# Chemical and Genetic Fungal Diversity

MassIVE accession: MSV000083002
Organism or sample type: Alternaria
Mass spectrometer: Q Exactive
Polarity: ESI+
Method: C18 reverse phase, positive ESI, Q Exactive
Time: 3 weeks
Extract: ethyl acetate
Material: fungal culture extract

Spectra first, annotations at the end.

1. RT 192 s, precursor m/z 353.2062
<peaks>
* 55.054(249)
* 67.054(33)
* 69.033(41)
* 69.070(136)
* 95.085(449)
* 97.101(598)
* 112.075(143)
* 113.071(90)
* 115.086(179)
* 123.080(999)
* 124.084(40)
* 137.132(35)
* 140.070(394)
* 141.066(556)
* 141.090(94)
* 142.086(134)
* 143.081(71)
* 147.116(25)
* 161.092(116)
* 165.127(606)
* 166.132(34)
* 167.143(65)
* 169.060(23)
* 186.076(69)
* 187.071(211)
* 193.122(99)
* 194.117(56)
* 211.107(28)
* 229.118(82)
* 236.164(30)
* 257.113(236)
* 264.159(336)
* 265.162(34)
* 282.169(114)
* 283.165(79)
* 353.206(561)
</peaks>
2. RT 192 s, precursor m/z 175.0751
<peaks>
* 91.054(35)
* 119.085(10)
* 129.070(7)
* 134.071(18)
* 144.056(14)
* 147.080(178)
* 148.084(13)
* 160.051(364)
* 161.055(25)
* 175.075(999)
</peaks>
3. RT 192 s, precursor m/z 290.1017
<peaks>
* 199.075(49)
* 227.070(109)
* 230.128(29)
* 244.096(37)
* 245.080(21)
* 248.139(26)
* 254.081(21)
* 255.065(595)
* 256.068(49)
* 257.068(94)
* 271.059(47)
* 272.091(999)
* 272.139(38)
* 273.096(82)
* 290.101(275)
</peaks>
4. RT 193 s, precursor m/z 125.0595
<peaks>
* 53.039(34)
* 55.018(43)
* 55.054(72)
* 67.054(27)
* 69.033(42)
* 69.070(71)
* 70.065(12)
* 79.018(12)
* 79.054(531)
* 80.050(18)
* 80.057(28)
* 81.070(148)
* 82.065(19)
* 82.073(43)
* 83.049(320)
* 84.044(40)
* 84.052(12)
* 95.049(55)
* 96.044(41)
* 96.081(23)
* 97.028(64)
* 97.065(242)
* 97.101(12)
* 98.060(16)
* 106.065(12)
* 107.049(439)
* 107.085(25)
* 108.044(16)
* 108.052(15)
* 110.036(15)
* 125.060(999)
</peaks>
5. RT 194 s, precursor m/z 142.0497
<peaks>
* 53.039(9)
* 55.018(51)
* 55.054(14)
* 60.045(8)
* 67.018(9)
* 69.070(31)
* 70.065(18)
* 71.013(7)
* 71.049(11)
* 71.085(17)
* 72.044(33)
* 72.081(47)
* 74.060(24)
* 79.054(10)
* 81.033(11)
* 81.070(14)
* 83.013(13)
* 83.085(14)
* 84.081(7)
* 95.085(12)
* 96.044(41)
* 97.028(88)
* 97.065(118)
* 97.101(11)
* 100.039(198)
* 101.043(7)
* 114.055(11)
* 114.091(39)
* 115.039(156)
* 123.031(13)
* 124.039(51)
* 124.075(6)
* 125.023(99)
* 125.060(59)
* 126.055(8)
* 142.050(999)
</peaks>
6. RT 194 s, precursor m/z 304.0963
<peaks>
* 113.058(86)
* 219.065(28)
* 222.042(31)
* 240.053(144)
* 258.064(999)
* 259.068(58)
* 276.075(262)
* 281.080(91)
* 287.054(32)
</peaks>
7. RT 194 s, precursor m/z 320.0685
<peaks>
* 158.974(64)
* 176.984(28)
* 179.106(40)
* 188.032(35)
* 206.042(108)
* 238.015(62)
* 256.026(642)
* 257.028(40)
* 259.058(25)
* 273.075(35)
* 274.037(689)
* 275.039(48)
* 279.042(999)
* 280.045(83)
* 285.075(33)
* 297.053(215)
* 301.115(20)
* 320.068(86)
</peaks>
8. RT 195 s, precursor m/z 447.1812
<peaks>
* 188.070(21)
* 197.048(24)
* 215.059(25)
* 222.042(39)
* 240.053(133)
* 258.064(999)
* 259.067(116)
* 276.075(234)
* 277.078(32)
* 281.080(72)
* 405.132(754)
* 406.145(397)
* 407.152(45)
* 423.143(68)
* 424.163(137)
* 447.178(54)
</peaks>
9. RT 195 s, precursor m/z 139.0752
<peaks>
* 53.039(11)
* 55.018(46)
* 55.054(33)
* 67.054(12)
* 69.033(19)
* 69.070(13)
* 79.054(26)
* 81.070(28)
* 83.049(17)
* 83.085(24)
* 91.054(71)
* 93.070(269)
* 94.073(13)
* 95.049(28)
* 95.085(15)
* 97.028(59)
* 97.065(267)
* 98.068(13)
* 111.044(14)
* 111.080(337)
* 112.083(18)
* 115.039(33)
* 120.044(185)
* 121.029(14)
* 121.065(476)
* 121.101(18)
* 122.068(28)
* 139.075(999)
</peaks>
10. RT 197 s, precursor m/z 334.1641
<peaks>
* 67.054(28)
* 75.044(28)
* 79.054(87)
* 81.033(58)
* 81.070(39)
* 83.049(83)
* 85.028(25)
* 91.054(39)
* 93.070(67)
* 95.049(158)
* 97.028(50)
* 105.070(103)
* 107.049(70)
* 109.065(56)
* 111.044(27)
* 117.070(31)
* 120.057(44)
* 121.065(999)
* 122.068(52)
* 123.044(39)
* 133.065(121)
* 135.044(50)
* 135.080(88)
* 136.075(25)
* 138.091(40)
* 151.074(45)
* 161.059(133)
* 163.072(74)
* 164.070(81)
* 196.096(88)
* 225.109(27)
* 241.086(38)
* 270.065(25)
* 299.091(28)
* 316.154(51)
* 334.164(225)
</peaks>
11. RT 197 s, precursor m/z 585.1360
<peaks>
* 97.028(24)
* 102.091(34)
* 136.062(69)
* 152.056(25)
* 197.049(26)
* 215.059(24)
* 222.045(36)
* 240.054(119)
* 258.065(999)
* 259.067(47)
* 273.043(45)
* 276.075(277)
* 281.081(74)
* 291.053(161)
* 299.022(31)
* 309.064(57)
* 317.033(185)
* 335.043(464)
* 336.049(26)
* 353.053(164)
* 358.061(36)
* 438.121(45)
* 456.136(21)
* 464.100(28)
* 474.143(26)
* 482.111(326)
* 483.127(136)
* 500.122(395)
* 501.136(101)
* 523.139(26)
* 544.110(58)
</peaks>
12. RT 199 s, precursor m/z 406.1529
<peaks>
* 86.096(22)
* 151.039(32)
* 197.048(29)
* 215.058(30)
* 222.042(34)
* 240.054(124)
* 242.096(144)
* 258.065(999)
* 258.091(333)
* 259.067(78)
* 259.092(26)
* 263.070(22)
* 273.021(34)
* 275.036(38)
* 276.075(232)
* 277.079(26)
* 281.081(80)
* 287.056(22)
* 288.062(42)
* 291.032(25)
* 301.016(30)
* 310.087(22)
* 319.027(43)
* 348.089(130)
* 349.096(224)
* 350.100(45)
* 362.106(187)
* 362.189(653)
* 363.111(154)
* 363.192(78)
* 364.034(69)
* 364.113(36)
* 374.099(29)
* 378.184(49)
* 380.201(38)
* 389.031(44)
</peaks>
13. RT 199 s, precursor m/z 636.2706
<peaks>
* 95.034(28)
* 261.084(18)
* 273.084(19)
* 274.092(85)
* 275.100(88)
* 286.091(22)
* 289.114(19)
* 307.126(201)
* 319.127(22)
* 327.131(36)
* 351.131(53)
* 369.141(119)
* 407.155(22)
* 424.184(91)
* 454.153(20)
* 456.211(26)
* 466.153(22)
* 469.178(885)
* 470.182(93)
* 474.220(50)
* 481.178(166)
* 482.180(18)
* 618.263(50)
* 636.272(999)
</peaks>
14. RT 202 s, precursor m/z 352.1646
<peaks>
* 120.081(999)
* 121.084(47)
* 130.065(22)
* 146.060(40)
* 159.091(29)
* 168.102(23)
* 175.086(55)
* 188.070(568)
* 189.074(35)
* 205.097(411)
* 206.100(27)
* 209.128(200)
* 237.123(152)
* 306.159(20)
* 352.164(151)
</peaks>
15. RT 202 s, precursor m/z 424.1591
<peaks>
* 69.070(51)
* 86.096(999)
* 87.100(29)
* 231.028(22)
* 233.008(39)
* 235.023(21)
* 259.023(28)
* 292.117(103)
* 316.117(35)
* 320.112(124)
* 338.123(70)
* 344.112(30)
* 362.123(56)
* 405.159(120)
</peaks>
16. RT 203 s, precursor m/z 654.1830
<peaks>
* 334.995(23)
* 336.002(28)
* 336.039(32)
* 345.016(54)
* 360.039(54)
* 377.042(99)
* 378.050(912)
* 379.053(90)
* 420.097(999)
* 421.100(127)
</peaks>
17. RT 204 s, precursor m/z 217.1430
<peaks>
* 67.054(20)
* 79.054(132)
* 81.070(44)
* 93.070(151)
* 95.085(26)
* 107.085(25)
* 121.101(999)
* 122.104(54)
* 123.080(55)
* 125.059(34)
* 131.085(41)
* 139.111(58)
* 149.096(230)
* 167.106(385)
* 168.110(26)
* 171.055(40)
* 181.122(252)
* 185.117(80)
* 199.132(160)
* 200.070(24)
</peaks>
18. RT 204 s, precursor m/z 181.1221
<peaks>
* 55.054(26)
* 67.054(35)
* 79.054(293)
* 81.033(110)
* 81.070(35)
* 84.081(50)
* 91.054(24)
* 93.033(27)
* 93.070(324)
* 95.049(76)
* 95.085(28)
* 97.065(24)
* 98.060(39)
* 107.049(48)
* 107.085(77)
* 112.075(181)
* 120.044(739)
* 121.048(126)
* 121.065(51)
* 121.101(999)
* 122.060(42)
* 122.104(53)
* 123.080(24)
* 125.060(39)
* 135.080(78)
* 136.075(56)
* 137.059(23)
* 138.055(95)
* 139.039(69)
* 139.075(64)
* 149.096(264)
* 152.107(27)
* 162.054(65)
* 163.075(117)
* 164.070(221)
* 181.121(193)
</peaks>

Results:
1 (353.2062): Ion formula C18H29N2O5+; adduct and structure open.
Peaks:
353.206: precursor
283.165: C14H23N2O4+ loss of C4H6O
282.169: C15H24NO4+ loss of C3H5NO
264.159: C15H22NO3+ loss of C3H7NO2
257.113: C11H17N2O5+ loss of C7H12
229.118: C10H17N2O4+ loss of C8H12O
194.117: C11H16NO2+ loss of C7H13NO3
193.122: C12H17O2+ loss of C6H12N2O3
187.071: C7H11N2O4+ loss of C11H18O
186.076: C8H12NO4+ loss of C10H17NO
167.143: C11H19O+ loss of C7H10N2O4
165.127: C11H17O+ loss of C7H12N2O4
161.092: C6H13N2O3+ loss of C12H16O2
143.081: C6H11N2O2+
142.086: C7H12NO2+
141.090: C8H13O2+
141.066: C6H9N2O2+
140.070: C7H10NO2+
123.080: C8H11O+
115.086: C5H11N2O+
113.071: C5H9N2O+
112.075: C6H10NO+
97.101: C7H13+
95.085: C7H11+
69.070: C5H9+
69.033: C4H5O+
55.054: C4H7+
2 (175.0751): Ion formula C11H11O2+; adduct and structure open.
Peaks:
175.075: precursor
160.051: C10H8O2+•
147.080: C10H11O+ loss of CO
91.054: C7H7+ loss of C4H4O2
3 (290.1017): Ion formula C15H16NO5+; adduct and structure open.
Peaks:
290.101: precursor
272.091: C15H14NO4+ loss of H2O
255.065: C15H11O4+ loss of H2O + NH3
227.070: C14H11O3+ loss of CH5NO2
199.075: C13H11O2+ loss of C2H5NO3
4 (125.0595): Ion formula C7H9O2+; adduct and structure open.
Peaks:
125.060: precursor
107.049: C7H7O+ loss of H2O
97.065: C6H9O+ loss of CO
97.028: C5H5O2+ loss of C2H4
95.049: C6H7O+ loss of CH2O
83.049: C5H7O+ loss of C2H2O
81.070: C6H9+ loss of CO2
79.054: C6H7+ loss of CH2O2
69.070: C5H9+ loss of C2O2
69.033: C4H5O+ loss of C3H4O
67.054: C5H7+ loss of C2H2O2
55.054: C4H7+ loss of C3H2O2
55.018: C3H3O+ loss of C4H6O
53.039: C4H5+ loss of C3H4O2
5 (142.0497): Ion formula C6H8NO3+; adduct and structure open.
Peaks:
142.050: precursor
125.023: C6H5O3+ loss of NH3
124.039: C6H6NO2+ loss of H2O
115.039: C5H7O3+ loss of HCN
114.055: C5H8NO2+ loss of CO
100.039: C4H6NO2+ loss of C2H2O
97.028: C5H5O2+ loss of CH3NO
96.044: C5H6NO+ loss of CH2O2
83.013: C4H3O2+ loss of C2H5NO
81.033: C5H5O+ loss of CH3NO2
72.044: C3H6NO+ loss of C3H2O2
71.049: C4H7O+ loss of C2HNO2
70.065: C4H8N+ loss of C2O3
67.018: C4H3O+ loss of C2H5NO2
60.045: C2H6NO+ loss of C4H2O2
55.054: C4H7+ loss of C2HNO3
55.018: C3H3O+ loss of C3H5NO2
53.039: C4H5+ loss of C2H3NO3
6 (304.0963): No confident match or formula.
7 (320.0685): Unknown.
8 (447.1812): Unassigned.
9 (139.0752): Ion formula C8H11O2+; adduct and structure open.
Peaks:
139.075: precursor
121.065: C8H9O+ loss of H2O
111.080: C7H11O+ loss of CO
97.065: C6H9O+ loss of C2H2O
97.028: C5H5O2+ loss of C3H6
95.049: C6H7O+ loss of C2H4O
93.070: C7H9+ loss of CH2O2
91.054: C7H7+ loss of CH4O2
83.085: C6H11+ loss of C2O2
81.070: C6H9+ loss of C2H2O2
79.054: C6H7+ loss of C2H4O2
69.033: C4H5O+ loss of C4H6O
55.054: C4H7+ loss of C4H4O2
55.018: C3H3O+ loss of C5H8O
10 (334.1641): Ion formula C18H24NO5+; adduct and structure open.
Peaks:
334.164: precursor
316.154: C18H22NO4+ loss of H2O
196.096: C10H14NO3+ loss of C8H10O2
164.070: C9H10NO2+ loss of C9H14O3
161.059: C10H9O2+ loss of C8H15NO3
135.080: C9H11O+ loss of C9H13NO4
135.044: C8H7O2+ loss of C10H17NO3
133.065: C9H9O+
121.065: C8H9O+
109.065: C7H9O+
107.049: C7H7O+
105.070: C8H9+
97.028: C5H5O2+
95.049: C6H7O+
93.070: C7H9+
83.049: C5H7O+
81.033: C5H5O+
79.054: C6H7+
11 (585.1360): No confident match or formula.
12 (406.1529): Unknown.
13 (636.2706): Unassigned.
14 (352.1646): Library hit: H-phe-trp-oh; C20H21N3O3; [M+H]+; NC(Cc1ccccc1)C(=O)NC(Cc1c[nH]c2ccccc12)C(=O)O. Compound class: Carboxylic acids and derivatives.
Peaks:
352.164: precursor
306.159: C19H20N3O+ loss of CH2O2
205.097: C11H13N2O2+ from *NC(Cc1c[nH]c2ccccc12)C(=O)O
188.070: C11H10NO2+ from *C(Cc1c[nH]c2ccccc12)C(=O)O
175.086: C10H11N2O+ loss of C10H11NO2
159.091: C10H11N2+ tryptophan immonium
146.060: C9H8NO+
130.065: C9H8N+ indolylmethyl (quinolinium)
120.081: C8H10N+ phenylalanine immonium
15 (424.1591): Ion C20H26NO9+, likely [M+H]+ of C20H25NO9; structure open.
Peaks:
362.123: C18H20NO7+ loss of C2H6O2
338.123: C16H20NO7+ loss of C4H6O2
320.112: C16H18NO6+ loss of C4H8O3
292.117: C15H18NO5+ loss of C5H8O4
86.096: C5H12N+
69.070: C5H9+
16 (654.1830): No annotation.
17 (217.1430): Ion C11H21O4+, likely [M+H]+ of C11H20O4; structure open.
Peaks:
199.132: C11H19O3+ loss of H2O
185.117: C10H17O3+ loss of CH4O
181.122: C11H17O2+ loss of 2 H2O
167.106: C10H15O2+ loss of CH6O2
149.096: C10H13O+ loss of CH8O3
139.111: C9H15O+ loss of C2H6O3
131.085: C10H11+ loss of CH10O4
123.080: C8H11O+ loss of C3H10O3
121.101: C9H13+ loss of C2H8O4
93.070: C7H9+ loss of C4H12O4
81.070: C6H9+ loss of C5H12O4
79.054: C6H7+ loss of C5H14O4
18 (181.1221): Ion formula C11H17O2+; adduct and structure open.
Peaks:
181.121: precursor
149.096: C10H13O+ loss of CH4O
139.075: C8H11O2+ loss of C3H6
135.080: C9H11O+ loss of C2H6O
121.101: C9H13+ loss of C2H4O2
121.065: C8H9O+ loss of C3H8O
107.085: C8H11+ loss of C3H6O2
107.049: C7H7O+ loss of C4H10O
95.049: C6H7O+ loss of C5H10O
93.070: C7H9+ loss of C4H8O2
81.033: C5H5O+ loss of C6H12O
79.054: C6H7+ loss of C5H10O2
